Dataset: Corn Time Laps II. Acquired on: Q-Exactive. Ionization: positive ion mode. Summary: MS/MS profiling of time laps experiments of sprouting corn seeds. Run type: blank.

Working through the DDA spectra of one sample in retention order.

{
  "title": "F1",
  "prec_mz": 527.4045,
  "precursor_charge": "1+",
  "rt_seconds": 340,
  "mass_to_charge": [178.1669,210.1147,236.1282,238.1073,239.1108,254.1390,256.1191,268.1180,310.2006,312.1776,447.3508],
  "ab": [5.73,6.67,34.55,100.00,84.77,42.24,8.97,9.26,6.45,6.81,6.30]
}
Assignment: No confident match or formula.

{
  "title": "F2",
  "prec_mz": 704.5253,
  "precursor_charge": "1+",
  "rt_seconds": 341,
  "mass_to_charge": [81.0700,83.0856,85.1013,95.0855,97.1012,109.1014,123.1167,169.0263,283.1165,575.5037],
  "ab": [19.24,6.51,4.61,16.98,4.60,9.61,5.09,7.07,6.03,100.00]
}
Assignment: Ion formula C38H75NO8P+; adduct and structure open. Likely class: Glycerophospholipids. Estimated probability 1.00.
Peak assignments: 575.5037 C37H67O4+ (CH8NO4P lost) | 169.0263 C4H10O5P+ | 123.1167 C9H15+ | 109.1014 C8H13+ | 97.1012 C7H13+ | 95.0855 C7H11+ | 85.1013 C6H13+ | 83.0856 C6H11+ | 81.0700 C6H9+

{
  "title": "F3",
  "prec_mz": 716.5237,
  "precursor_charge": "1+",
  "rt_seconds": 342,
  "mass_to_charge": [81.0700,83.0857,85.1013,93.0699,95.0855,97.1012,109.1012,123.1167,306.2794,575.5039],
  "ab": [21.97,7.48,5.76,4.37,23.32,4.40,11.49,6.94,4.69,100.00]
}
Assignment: Level 3: PE 34:2 | C39H74NO8P | [M+H]+. Sum composition; the individual chains are not resolved.
Peak assignments: 575.5039 C37H67O4+ (C2H8NO4P lost) | 306.2794 C20H36NO+ | 123.1167 C9H15+ | 109.1012 C8H13+ | 97.1012 C7H13+ | 95.0855 C7H11+ | 93.0699 C7H9+ | 85.1013 C6H13+ | 83.0857 C6H11+ | 81.0700 C6H9+

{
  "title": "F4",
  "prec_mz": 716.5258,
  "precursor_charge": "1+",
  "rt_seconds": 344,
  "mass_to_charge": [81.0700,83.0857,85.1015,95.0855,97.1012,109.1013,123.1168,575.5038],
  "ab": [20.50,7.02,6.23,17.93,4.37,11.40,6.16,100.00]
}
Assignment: phosphatidylethanolamine; PE 34:2; C39H74NO8P; [M+H]+.
Peak assignments: 575.5038 C37H67O4+ (C2H8NO4P lost) | 123.1168 C9H15+ | 109.1013 C8H13+ | 97.1012 C7H13+ | 95.0855 C7H11+ | 85.1015 C6H13+ | 83.0857 C6H11+ | 81.0700 C6H9+

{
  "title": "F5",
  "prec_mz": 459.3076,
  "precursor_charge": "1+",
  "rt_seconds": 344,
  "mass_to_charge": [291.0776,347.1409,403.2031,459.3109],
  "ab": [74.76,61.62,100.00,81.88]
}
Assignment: No annotation.

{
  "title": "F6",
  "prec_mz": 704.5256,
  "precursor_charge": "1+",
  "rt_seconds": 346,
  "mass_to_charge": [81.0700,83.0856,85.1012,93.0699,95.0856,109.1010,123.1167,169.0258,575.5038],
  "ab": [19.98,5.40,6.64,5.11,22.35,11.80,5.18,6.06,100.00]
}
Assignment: Ion formula C38H75NO8P+; adduct and structure open. Likely class: Glycerophospholipids. Estimated probability 1.00.
Peak assignments: 575.5038 C37H67O4+ (CH8NO4P lost) | 169.0258 C4H10O5P+ | 123.1167 C9H15+ | 109.1010 C8H13+ | 95.0856 C7H11+ | 93.0699 C7H9+ | 85.1012 C6H13+ | 83.0856 C6H11+ | 81.0700 C6H9+

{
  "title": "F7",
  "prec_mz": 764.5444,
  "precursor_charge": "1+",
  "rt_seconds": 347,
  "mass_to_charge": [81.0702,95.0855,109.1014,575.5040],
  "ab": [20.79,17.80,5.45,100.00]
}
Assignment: [M+NH4]+ of PG 34:2, C40H75O10P (rule-based lipid annotation).
Peak assignments: 575.5040 C37H67O4+ (C3H12NO6P lost) | 109.1014 C8H13+ | 95.0855 C7H11+ | 81.0702 C6H9+

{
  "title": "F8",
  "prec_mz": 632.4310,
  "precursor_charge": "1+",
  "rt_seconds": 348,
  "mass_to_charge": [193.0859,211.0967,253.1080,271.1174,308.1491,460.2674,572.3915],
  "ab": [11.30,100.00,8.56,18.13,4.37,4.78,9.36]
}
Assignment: Unassigned.

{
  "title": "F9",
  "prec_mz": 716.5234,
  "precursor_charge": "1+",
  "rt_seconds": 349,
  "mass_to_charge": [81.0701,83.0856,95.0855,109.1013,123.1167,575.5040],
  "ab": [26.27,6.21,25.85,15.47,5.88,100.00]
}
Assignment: Level 3: PE 34:2 | C39H74NO8P | [M+H]+. Only the total of carbons and double bonds is known.
Peak assignments: 575.5040 C37H67O4+ (C2H8NO4P lost) | 123.1167 C9H15+ | 109.1013 C8H13+ | 95.0855 C7H11+ | 83.0856 C6H11+ | 81.0701 C6H9+

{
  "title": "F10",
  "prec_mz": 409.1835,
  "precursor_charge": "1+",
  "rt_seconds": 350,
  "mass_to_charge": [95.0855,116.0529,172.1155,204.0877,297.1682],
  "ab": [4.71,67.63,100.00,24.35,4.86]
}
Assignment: Unassigned.

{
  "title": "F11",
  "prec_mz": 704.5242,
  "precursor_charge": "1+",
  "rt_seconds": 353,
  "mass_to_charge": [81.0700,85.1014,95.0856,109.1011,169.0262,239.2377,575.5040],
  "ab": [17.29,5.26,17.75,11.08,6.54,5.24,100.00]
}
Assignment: Ion formula C38H75NO8P+; adduct and structure open. Likely class: Glycerophospholipids. Estimated probability 1.00.
Peak assignments: 575.5040 C37H67O4+ (CH8NO4P lost) | 239.2377 C16H31O+ | 169.0262 C4H10O5P+ | 109.1011 C8H13+ | 95.0856 C7H11+ | 85.1014 C6H13+ | 81.0700 C6H9+

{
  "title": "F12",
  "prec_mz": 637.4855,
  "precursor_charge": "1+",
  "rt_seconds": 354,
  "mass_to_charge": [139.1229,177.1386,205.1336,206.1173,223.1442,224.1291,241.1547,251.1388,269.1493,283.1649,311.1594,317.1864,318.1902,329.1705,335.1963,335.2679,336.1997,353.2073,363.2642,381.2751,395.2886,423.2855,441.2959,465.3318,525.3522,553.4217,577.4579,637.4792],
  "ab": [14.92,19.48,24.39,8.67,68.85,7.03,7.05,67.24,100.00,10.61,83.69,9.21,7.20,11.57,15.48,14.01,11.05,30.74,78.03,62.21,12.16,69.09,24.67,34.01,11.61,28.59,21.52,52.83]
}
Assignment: Unknown.

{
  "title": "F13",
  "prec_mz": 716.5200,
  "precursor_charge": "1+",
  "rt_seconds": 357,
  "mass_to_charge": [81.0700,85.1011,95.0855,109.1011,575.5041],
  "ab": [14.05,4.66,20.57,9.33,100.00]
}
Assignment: Lipid: PE 34:2 (C39H74NO8P, [M+H]+).
Peak assignments: 575.5041 C37H67O4+ (C2H8NO4P lost) | 109.1011 C8H13+ | 95.0855 C7H11+ | 85.1011 C6H13+ | 81.0700 C6H9+

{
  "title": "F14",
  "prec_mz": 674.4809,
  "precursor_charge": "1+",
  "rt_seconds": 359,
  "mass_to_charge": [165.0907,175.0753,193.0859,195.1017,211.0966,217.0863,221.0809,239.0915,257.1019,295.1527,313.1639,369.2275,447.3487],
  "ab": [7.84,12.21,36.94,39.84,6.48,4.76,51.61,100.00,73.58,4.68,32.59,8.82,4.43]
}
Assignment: Unassigned.

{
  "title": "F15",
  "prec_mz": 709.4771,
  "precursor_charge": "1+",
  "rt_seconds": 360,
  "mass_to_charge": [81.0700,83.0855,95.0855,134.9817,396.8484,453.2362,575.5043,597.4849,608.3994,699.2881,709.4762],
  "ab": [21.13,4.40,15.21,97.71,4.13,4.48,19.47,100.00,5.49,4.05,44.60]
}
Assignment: Ion C38H71NaO8P+, likely [M+Na]+ of C38H71O8P; structure open. Likely class: Glycerophospholipids. Estimated probability 0.98.
Peak assignments: 709.4762 C38H71NaO8P+ precursor | 575.5043 C37H67O4+ (CH4NaO4P lost) | 453.2362 C22H39NaO6P+ | 134.9817 CH5NaO4P+ | 95.0855 C7H11+ | 83.0855 C6H11+ | 81.0700 C6H9+
Candidates for C38H71O8P [M+Na]+, with the chance of each: CCCCCC=CCC=CCCCCCCCC(=O)OC(COC(=O)CCCCCCCCCCCCCCC)COP(=O)(O)OC: 30% | CCCCCC=CCC=CCCCCCCCC(=O)OCC(COP(=O)(O)OC)OC(=O)CCCCCCCCCCCCCCC (in silico): 5% | CCCCCCC=CCC=CCCCCCCCC(=O)OC(COC(=O)CCCCCCCCCCCCCC)COP(=O)(O)OC: 4% | CCCCCC=CCC=CCCCCCCCCCC(=O)OC(COC(=O)CCCCCCCCCCCCC)COP(=O)(O)OC: 3% | something else: 58%

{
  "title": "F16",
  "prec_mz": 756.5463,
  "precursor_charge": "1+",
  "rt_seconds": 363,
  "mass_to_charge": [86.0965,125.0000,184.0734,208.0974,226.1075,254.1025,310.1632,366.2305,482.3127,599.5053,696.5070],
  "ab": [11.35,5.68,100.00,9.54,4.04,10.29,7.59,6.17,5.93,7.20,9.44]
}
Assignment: Unknown.

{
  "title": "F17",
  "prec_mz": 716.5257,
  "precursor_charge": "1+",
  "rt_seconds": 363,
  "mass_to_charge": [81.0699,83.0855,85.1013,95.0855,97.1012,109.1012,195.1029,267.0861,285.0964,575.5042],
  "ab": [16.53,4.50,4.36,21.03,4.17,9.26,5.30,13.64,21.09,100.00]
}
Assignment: Lipid: PE 34:2 (C39H74NO8P, [M+H]+). Only the total of carbons and double bonds is known.
Peak assignments: 575.5042 C37H67O4+ (C2H8NO4P lost) | 109.1012 C8H13+ | 97.1012 C7H13+ | 95.0855 C7H11+ | 85.1013 C6H13+ | 83.0855 C6H11+ | 81.0699 C6H9+

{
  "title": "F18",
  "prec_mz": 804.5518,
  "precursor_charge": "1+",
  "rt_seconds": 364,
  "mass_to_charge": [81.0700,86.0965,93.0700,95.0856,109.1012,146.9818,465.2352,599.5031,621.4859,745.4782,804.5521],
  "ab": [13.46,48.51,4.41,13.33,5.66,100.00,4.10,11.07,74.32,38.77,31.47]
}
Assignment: Ion formula C44H80NNaO8P+; adduct and structure open. Likely class: Glycerophospholipids. Estimated probability 1.00.
Peak assignments: 804.5521 C44H80NNaO8P+ precursor | 745.4782 C41H71NaO8P+ (C3H9N lost) | 146.9818 C2H5NaO4P+ | 109.1012 C8H13+ | 95.0856 C7H11+ | 93.0700 C7H9+ | 86.0965 C5H12N+ | 81.0700 C6H9+

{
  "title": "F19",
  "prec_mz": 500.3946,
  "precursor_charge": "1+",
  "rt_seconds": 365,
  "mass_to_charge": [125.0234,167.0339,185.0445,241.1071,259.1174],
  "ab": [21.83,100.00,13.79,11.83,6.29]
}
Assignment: Unassigned.

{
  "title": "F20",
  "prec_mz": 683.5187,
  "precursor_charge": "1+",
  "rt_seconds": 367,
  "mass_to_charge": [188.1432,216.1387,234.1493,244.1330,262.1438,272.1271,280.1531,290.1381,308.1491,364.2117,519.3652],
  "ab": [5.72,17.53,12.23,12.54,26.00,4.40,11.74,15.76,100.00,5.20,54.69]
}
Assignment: Unknown.

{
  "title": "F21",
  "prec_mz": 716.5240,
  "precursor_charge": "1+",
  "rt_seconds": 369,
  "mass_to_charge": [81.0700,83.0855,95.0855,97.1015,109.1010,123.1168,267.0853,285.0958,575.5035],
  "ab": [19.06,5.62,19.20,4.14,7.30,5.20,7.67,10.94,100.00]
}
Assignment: Lipid: PE 34:2 (C39H74NO8P, [M+H]+).
Peak assignments: 575.5035 C37H67O4+ (C2H8NO4P lost) | 123.1168 C9H15+ | 109.1010 C8H13+ | 97.1015 C7H13+ | 95.0855 C7H11+ | 83.0855 C6H11+ | 81.0700 C6H9+

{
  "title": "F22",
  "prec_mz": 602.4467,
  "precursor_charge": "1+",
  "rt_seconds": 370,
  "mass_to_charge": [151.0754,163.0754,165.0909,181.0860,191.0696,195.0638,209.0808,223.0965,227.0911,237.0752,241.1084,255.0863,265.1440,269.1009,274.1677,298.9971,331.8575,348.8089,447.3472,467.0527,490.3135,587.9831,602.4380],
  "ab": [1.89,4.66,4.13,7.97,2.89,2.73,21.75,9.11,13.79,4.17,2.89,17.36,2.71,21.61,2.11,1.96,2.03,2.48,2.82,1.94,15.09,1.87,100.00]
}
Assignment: Unknown.
